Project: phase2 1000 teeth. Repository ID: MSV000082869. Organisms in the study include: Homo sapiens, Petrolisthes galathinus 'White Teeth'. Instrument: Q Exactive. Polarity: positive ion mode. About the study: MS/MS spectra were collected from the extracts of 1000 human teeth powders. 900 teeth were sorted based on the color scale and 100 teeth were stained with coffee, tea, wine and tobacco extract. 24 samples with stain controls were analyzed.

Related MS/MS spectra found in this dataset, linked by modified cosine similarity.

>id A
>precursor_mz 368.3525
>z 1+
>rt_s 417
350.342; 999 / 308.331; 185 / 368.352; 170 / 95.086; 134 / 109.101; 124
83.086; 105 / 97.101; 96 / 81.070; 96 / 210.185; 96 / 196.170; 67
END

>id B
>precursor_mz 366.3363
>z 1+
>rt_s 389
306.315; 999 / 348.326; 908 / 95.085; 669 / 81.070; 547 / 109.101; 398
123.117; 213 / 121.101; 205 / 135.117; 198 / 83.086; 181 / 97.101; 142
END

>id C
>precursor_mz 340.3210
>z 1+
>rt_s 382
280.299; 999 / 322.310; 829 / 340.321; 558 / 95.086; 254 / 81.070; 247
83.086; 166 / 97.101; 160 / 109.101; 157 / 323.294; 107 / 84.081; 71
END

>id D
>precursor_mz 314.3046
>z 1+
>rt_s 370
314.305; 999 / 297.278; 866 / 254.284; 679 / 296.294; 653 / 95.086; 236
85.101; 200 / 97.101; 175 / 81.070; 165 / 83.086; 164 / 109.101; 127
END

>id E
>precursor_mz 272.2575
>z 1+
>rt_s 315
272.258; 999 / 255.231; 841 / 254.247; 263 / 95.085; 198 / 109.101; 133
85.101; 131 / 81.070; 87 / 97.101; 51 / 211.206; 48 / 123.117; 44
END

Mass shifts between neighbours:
C - D: 26.016 (+C2H2)
D - E: 42.047 (+C3H6)
B - C: 26.015 (+C2H2)
A - C: 28.032 (+C2H4)

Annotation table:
D: Formula C19H39NO2, ion [M+H]+. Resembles Heptadecanoyl Ethanolamide (CCCCCCCCCCCCCCCCC(=O)NCCO) but not peak for peak; possibly an isomer. Chain isomers are possible.
C: Main product ions: 322.310 C21H40NO+, 280.299 C19H38N+, 95.086 C7H11+. Likely formula C21H41NO2 ([M+H]+, ion C21H42NO2+). (p = 0.91)
E: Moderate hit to Myristoyl Ethanolamide, CCCCCCCCCCCCCC(=O)NCCO; C16H33NO2 as [M+H]+. The formula is firmer than the structure. Chain isomers are possible.
B: Composition C23H44NO2+; not identified further.
A: Likely formula C23H45NO2 ([M+H]+, ion C23H46NO2+).
